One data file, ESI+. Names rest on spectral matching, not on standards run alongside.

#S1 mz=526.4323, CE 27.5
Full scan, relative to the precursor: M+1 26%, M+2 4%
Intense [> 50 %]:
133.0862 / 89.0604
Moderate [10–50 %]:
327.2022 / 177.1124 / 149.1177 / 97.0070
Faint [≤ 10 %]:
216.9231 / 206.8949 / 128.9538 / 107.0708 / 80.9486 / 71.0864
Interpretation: Ion C27H60NO8+, likely [M+NH4]+ of C27H56O8; structure open. Confidence 0.90. Retention time: 3.7 min.
Possible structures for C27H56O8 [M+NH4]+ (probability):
CCCCCCCCCCCCCOCCOCCOCCOCCOCCOCCOCCO: 27%
CC(C)CCCCCCCCCCOCCOCCOCCOCCOCCOCCOCCO: 7%
CCCCCCCCCCCC(C)OCCOCCOCCOCCOCCOCCOCCO (in silico): 4%
something else: 62%
Peak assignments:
71.0864 = C5H11+
107.0708 = C4H11O3+
149.1177 = C7H17O3+
327.2022 = C14H31O8+

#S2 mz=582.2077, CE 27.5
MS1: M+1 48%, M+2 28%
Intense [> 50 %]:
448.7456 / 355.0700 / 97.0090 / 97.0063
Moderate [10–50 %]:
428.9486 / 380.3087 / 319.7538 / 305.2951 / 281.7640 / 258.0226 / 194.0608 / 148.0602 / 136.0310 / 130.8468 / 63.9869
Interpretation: No annotation. Retention time: 4.2 min.

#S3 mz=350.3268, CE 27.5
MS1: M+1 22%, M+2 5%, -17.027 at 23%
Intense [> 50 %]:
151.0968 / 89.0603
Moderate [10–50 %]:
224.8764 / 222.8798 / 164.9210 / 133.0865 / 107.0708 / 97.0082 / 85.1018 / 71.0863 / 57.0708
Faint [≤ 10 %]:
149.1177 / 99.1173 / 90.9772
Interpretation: Ion C19H44NO4+, likely [M+NH4]+ of C19H40O4; structure open. Confidence 0.93. Retention time: 3.2 min.
Possible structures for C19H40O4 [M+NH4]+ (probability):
2-[2-(2-tridecoxyethoxy)ethoxy]ethanol, CCCCCCCCCCCCCOCCOCCOCCO: 49%
2-[2-(2-tridecan-2-yloxyethoxy)ethoxy]ethanol, CCCCCCCCCCCC(C)OCCOCCOCCO: 5%
something else: 46%
Peak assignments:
57.0708 = C4H9+
71.0863 = C5H11+
85.1018 = C6H13+
99.1173 = C7H15+
107.0708 = C4H11O3+
149.1177 = C7H17O3+
151.0968 = C6H15O4+

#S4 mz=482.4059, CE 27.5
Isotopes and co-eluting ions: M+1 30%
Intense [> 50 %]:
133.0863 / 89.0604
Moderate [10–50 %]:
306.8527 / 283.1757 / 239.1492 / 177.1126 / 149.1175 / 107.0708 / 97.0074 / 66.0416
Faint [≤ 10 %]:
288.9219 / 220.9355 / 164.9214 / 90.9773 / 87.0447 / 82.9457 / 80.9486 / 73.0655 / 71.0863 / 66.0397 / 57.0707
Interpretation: Ion C25H56NO7+, likely [M+NH4]+ of C25H52O7; structure open. Likely class: Organooxygen compounds. Confidence 0.96. Retention time: 3.6 min.
Possible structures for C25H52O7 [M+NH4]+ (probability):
CCCCCCCCCCCCCOCCOCCOCCOCCOCCOCCO: 15%
CCCCCCCCCCCC(C)OCCOCCOCCOCCOCCOCCO (in silico): 5%
something else: 80%
Peak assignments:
57.0707 = C4H9+
71.0863 = C5H11+
73.0655 = C4H9O+
87.0447 = C4H7O2+
107.0708 = C4H11O3+
149.1175 = C7H17O3+
239.1492 = C10H23O6+
283.1757 = C12H27O7+

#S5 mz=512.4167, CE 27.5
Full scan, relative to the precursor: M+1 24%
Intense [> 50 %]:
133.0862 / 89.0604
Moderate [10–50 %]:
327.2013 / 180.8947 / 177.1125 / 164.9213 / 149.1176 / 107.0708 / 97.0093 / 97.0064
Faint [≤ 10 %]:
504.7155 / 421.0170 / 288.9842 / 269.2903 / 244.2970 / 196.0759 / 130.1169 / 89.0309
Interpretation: Ion C26H58NO8+, likely [M+NH4]+ of C26H54O8; structure open. Likely class: Organooxygen compounds. Confidence 0.90. Retention time: 3.8 min.
Possible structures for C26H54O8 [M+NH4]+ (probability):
Dodecylheptaglycol, CCCCCCCCCCCCOCCOCCOCCOCCOCCOCCOCCO: 30%
CCCCCCCCCCC(C)OCCOCCOCCOCCOCCOCCOCCO (in silico): 5%
something else: 65%
Peak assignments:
89.0604 = C4H9O2+
107.0708 = C4H11O3+
133.0862 = C6H13O3+
149.1176 = C7H17O3+
177.1125 = C8H17O4+
327.2013 = C14H31O8+

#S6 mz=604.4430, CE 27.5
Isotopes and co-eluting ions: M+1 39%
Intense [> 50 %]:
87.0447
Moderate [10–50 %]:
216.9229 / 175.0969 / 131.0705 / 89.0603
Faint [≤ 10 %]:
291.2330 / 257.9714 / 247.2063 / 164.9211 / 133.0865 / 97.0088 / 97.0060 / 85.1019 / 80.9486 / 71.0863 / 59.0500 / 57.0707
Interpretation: Ion C32H62NO9+, likely [M+NH4]+ of C32H58O9; structure open. Confidence 0.92. Retention time: 3.1 min.
Peak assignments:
57.0707 = C4H9+
59.0500 = C3H7O+
71.0863 = C5H11+
85.1019 = C6H13+
87.0447 = C4H7O2+
131.0705 = C6H11O3+
175.0969 = C8H15O4+
247.2063 = C17H27O+
291.2330 = C19H31O2+

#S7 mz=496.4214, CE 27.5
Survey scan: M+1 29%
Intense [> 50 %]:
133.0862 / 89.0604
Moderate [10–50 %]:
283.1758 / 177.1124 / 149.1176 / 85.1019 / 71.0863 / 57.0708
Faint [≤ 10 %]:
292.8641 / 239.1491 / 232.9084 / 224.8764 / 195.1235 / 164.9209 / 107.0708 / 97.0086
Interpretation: Ion C26H58NO7+, likely [M+NH4]+ of C26H54O7; structure open. Confidence 0.92. Retention time: 4.3 min.
Possible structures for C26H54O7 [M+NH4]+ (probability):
3,6,9,12,15,18-Hexaoxadotriacontan-1-ol, CCCCCCCCCCCCCCOCCOCCOCCOCCOCCOCCO: 30%
CCCCCCCCCCCCC(C)OCCOCCOCCOCCOCCOCCO (in silico): 5%
something else: 65%
Peak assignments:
57.0708 = C4H9+
71.0863 = C5H11+
85.1019 = C6H13+
107.0708 = C4H11O3+
149.1176 = C7H17O3+
195.1235 = C8H19O5+
239.1491 = C10H23O6+
283.1758 = C12H27O7+

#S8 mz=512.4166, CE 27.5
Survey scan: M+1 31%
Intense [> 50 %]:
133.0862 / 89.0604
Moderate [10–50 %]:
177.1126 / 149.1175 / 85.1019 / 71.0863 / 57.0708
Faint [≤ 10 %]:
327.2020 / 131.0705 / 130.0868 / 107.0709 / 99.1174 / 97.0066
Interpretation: Ion C26H58NO8+, likely [M+NH4]+ of C26H54O8; structure open. Likely class: Organooxygen compounds. Confidence 0.96. Retention time: 3.0 min.
Possible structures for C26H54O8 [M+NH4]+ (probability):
Dodecylheptaglycol, CCCCCCCCCCCCOCCOCCOCCOCCOCCOCCOCCO: 53%
something else: 47%
Peak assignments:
57.0708 = C4H9+
71.0863 = C5H11+
85.1019 = C6H13+
89.0604 = C4H9O2+
99.1174 = C7H15+
107.0709 = C4H11O3+
131.0705 = C6H11O3+
133.0862 = C6H13O3+
149.1175 = C7H17O3+
177.1126 = C8H17O4+
327.2020 = C14H31O8+

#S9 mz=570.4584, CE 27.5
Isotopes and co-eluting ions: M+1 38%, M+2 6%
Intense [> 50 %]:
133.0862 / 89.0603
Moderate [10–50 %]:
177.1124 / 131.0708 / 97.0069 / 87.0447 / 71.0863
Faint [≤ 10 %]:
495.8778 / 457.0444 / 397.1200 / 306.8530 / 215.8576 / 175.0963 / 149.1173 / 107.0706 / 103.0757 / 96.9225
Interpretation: Ion C29H64NO9+, likely [M+NH4]+ of C29H60O9; structure open. Confidence 0.90. Retention time: 3.0 min.
Possible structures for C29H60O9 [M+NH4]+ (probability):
CCCCCCCCCCCCCOCCOCCOCCOCCOCCOCCOCCOCCO: 18%
CCCCCCCCCCCC(C)OCCOCCOCCOCCOCCOCCOCCOCCO: 10%
CCCCCCCCCCOCCOCCOCCOCCOCCOCCOCCOCCOC(C)C: 5%
CC(C)CCCCCCCCCCOCCOCCOCCOCCOCCOCCOCCOCCO: 3%
something else: 64%
Peak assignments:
71.0863 = C5H11+
87.0447 = C4H7O2+
89.0603 = C4H9O2+
103.0757 = C5H11O2+
107.0706 = C4H11O3+
131.0708 = C6H11O3+
133.0862 = C6H13O3+
149.1173 = C7H17O3+
175.0963 = C8H15O4+
177.1124 = C8H17O4+

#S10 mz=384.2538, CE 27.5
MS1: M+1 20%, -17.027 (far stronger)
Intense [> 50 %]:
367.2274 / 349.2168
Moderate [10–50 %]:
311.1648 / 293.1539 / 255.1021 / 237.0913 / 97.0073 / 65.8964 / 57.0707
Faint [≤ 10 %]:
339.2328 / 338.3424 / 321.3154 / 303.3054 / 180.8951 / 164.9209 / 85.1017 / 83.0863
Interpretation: Ion C24H34NO3+, likely [M+NH4]+ of C24H30O3; structure open. Confidence 0.97. Retention time: 4.2 min.
Peak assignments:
57.0707 = C4H9+
83.0863 = C6H11+
85.1017 = C6H13+
255.1021 = C16H15O3+
311.1648 = C20H23O3+ (C4H11N lost)
339.2328 = C23H31O2+ (CH3NO lost)
349.2168 = C24H29O2+ (H2O + NH3 lost)
367.2274 = C24H31O3+ (NH3 lost)

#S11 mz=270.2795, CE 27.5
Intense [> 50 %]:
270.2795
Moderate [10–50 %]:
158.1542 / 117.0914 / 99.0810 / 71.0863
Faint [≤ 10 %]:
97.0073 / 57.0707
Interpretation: Composition C17H36NO+; not identified further. Confidence 1.00. Retention time: 4.0 min.
Peak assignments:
57.0707 = C4H9+
71.0863 = C5H11+
99.0810 = C6H11O+
158.1542 = C9H20NO+
270.2795 = C17H36NO+ precursor

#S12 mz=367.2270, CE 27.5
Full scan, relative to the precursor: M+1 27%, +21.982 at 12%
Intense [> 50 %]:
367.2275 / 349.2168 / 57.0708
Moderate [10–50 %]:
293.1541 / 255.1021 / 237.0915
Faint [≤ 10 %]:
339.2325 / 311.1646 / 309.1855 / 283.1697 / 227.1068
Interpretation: Composition C24H31O3+; not identified further. Confidence 0.99. Retention time: 4.2 min.
Peak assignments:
57.0708 = C4H9+
227.1068 = C15H15O2+
237.0915 = C16H13O2+
255.1021 = C16H15O3+
283.1697 = C19H23O2+ (C5H8O lost)
293.1541 = C20H21O2+ (C4H10O lost)
309.1855 = C21H25O2+ (C3H6O lost)
311.1646 = C20H23O3+ (C4H8 lost)
339.2325 = C23H31O2+ (CO lost)
349.2168 = C24H29O2+ (H2O lost)
367.2275 = C24H31O3+ precursor

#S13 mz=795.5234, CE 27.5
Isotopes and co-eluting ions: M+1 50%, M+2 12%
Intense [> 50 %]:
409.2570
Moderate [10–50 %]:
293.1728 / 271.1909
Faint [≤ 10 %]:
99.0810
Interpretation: Composition C42H76NaO12+; not identified further. Confidence 0.97. Retention time: 4.0 min.
Peak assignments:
99.0810 = C6H11O+
271.1909 = C15H27O4+
293.1728 = C15H26NaO4+
409.2570 = C21H38NaO6+

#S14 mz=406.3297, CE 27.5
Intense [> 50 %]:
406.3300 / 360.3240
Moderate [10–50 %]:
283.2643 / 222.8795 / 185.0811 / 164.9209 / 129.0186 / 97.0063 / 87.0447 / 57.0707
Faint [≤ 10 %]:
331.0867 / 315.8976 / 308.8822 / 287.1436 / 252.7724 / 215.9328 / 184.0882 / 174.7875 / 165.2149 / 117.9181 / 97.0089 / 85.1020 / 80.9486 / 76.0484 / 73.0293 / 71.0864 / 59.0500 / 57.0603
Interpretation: Composition C23H45NNaO3+; not identified further. This ion alone may not settle the call. Confidence 0.92. Retention time: 5.1 min.
Peak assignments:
57.0707 = C4H9+
59.0500 = C3H7O+
71.0864 = C5H11+
73.0293 = C3H5O2+
85.1020 = C6H13+
87.0447 = C4H7O2+
283.2643 = C18H35O2+
360.3240 = C22H43NNaO+ (CH2O2 lost)
406.3300 = C23H45NNaO3+ precursor

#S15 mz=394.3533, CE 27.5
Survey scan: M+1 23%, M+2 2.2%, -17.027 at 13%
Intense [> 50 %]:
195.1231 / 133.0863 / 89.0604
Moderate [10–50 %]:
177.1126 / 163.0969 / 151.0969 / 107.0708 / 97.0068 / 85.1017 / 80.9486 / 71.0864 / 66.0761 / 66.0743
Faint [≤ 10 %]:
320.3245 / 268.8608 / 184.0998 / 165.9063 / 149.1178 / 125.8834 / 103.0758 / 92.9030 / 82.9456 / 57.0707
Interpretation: Ion C21H48NO5+, likely [M+NH4]+ of C21H44O5; structure open. Likely class: Organooxygen compounds. Confidence 0.94. Retention time: 2.8 min.
Possible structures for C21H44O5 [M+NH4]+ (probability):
2-[2-[2-(2-tridecoxyethoxy)ethoxy]ethoxy]ethanol, CCCCCCCCCCCCCOCCOCCOCCOCCO: 26%
CCCCCCCCCCCC(C)OCCOCCOCCOCCO (in silico): 4%
something else: 70%
Peak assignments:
57.0707 = C4H9+
71.0864 = C5H11+
85.1017 = C6H13+
103.0758 = C5H11O2+
107.0708 = C4H11O3+
149.1178 = C7H17O3+
151.0969 = C6H15O4+
163.0969 = C7H15O4+
195.1231 = C8H19O5+

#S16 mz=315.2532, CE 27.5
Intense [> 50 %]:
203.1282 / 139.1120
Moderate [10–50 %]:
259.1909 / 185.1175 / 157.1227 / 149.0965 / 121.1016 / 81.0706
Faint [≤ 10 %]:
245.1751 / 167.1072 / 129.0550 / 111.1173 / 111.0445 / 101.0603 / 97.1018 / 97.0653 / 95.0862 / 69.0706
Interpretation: [M+H]+, C18H34O4, CCCCOC(=O)CCCCCCCCC(=O)OCCCC, Dibutyl sebacate [level 2] Regioisomers cannot be ruled out by MS2. Retention time: 3.6 min.
Peak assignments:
69.0706 = C5H9+
81.0706 = C6H9+
95.0862 = C7H11+
97.0653 = C6H9O+
97.1018 = C7H13+
101.0603 = C5H9O2+ (piece *C(=O)OCCCC)
111.1173 = C8H15+
121.1016 = C9H13+
139.1120 = C9H15O+
149.0965 = C10H13O+
157.1227 = C9H17O2+ (piece *CCCCC(=O)OCCCC)
167.1072 = C10H15O2+
185.1175 = C10H17O3+
203.1282 = C10H19O4+
259.1909 = C14H27O4+ (piece *OC(=O)CCCCCCCCC(=O)OCCCC)

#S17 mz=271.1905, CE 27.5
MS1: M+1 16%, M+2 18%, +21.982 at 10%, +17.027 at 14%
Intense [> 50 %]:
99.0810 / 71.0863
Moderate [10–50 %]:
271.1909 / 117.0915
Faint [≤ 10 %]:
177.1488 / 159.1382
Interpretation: Composition C15H27O4+; not identified further. Confidence 0.97. Retention time: 3.9 min.
Possible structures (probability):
2,3-dihexanoyl-glycerol, CCCCCC(=O)OCC(CO)OC(=O)CCCCC as [M+H-H2O]+: 12%
3-hexanoyloxyprop-2-enyl hexanoate, CCCCCC(=O)OC=CCOC(=O)CCCCC as [M+H]+: 9%
something else: 79%
Peak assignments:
71.0863 = C5H11+
99.0810 = C6H11O+
117.0915 = C6H13O2+
159.1382 = C9H19O2+
177.1488 = C9H21O3+ (C6H6O lost)
271.1909 = C15H27O4+ precursor

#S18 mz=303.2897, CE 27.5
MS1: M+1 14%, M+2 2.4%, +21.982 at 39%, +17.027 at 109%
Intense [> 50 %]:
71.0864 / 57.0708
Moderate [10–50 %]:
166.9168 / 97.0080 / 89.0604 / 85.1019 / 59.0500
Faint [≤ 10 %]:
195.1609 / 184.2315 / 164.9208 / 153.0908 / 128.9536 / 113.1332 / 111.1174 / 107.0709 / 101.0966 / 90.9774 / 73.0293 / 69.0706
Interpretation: Ion C18H39O3+, likely [M+H]+ of C18H38O3; structure open. Confidence 0.96. Retention time: 4.6 min.
Possible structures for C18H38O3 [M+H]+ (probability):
2-(2-tetradecoxyethoxy)ethanol, CCCCCCCCCCCCCCOCCOCCO: 7%
2-(2-dodecoxypropoxy)propan-1-ol, CCCCCCCCCCCCOC(C)COC(C)CO: 4%
something else: 89%
Peak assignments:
57.0708 = C4H9+
59.0500 = C3H7O+
69.0706 = C5H9+
71.0864 = C5H11+
73.0293 = C3H5O2+
85.1019 = C6H13+
101.0966 = C6H13O+
107.0709 = C4H11O3+
111.1174 = C8H15+
113.1332 = C8H17+

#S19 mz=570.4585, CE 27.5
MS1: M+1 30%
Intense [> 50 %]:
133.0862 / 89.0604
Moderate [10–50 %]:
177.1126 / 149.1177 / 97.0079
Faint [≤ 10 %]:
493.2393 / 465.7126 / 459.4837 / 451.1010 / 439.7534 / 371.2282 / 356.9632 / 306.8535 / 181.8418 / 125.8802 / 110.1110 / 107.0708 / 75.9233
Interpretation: Ion C29H64NO9+, likely [M+NH4]+ of C29H60O9; structure open. Confidence 0.90. Retention time: 3.7 min.
Possible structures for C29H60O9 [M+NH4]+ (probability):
CCCCCCCCCCCCCOCCOCCOCCOCCOCCOCCOCCOCCO: 18%
CCCCCCCCCCCC(C)OCCOCCOCCOCCOCCOCCOCCOCCO: 10%
CCCCCCCCCCOCCOCCOCCOCCOCCOCCOCCOCCOC(C)C: 5%
CC(C)CCCCCCCCCCOCCOCCOCCOCCOCCOCCOCCOCCO: 3%
something else: 64%
Peak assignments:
89.0604 = C4H9O2+
107.0708 = C4H11O3+
133.0862 = C6H13O3+
149.1177 = C7H17O3+
177.1126 = C8H17O4+
371.2282 = C16H35O9+

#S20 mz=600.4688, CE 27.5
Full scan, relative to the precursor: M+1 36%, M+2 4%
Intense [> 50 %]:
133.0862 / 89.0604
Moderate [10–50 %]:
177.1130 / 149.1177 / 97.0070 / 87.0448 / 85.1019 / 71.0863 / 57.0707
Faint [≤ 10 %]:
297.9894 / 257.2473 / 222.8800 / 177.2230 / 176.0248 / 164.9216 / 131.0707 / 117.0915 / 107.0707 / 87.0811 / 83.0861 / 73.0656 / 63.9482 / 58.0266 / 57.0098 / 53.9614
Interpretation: C30H62O10, [M+NH4]+: Polidocanol or an isomer (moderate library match). CCCCCCCCCCCCOCCOCCOCCOCCOCCOCCOCCOCCOCCO Chain, branch and double-bond positions are not determined. Retention time: 2.8 min.
Peak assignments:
57.0707 = C4H9+
71.0863 = C5H11+
73.0656 = C4H9O+
85.1019 = C6H13+
89.0604 = C4H9O2+
117.0915 = C6H13O2+
133.0862 = C6H13O3+
177.1130 = C8H17O4+
257.2473 = C16H33O2+

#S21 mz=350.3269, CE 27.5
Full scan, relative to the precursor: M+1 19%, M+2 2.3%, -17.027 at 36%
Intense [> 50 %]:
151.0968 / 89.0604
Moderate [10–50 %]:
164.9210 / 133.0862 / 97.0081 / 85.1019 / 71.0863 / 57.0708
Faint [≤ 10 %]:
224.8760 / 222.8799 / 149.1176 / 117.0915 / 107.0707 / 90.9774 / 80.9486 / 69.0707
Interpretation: Ion C19H44NO4+, likely [M+NH4]+ of C19H40O4; structure open. Likely class: Organooxygen compounds. Confidence 0.93. Retention time: 3.7 min.
Possible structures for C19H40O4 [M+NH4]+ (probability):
2-[2-(2-tridecoxyethoxy)ethoxy]ethanol, CCCCCCCCCCCCCOCCOCCOCCO: 49%
2-[2-(2-tridecan-2-yloxyethoxy)ethoxy]ethanol, CCCCCCCCCCCC(C)OCCOCCOCCO: 5%
something else: 46%
Peak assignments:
57.0708 = C4H9+
69.0707 = C5H9+
71.0863 = C5H11+
85.1019 = C6H13+
107.0707 = C4H11O3+
117.0915 = C6H13O2+
149.1176 = C7H17O3+
151.0968 = C6H15O4+

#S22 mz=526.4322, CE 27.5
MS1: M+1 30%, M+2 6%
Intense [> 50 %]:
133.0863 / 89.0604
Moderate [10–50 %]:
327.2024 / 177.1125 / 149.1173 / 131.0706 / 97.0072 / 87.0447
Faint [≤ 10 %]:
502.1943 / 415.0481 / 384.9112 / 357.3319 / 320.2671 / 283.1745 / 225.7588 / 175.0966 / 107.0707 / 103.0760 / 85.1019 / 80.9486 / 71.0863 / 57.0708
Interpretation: Ion C27H60NO8+, likely [M+NH4]+ of C27H56O8; structure open. Likely class: Organooxygen compounds. Confidence 0.94. Retention time: 3.2 min.
Possible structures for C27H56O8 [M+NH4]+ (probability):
CCCCCCCCCCCCCOCCOCCOCCOCCOCCOCCOCCO: 19%
CCCCCCCCCCCC(C)OCCOCCOCCOCCOCCOCCOCCO (in silico): 10%
something else: 71%
Peak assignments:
57.0708 = C4H9+
71.0863 = C5H11+
85.1019 = C6H13+
87.0447 = C4H7O2+
103.0760 = C5H11O2+
107.0707 = C4H11O3+
131.0706 = C6H11O3+
149.1173 = C7H17O3+
175.0966 = C8H15O4+
327.2024 = C14H31O8+

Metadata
Organism or sample type: Homo sapiens
Mass spectrometer: Thermo Q Exactive Orbitrap
Preparation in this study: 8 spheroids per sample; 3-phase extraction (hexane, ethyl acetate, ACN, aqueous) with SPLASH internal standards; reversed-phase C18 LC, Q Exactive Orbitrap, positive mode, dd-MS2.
Time: day 6
Treatment: adipogenic differentiation cocktail
Method: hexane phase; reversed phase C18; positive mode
Extract: hexane phase
Material: Adipocyte spheroids
Strain: TERT-hWA
Project: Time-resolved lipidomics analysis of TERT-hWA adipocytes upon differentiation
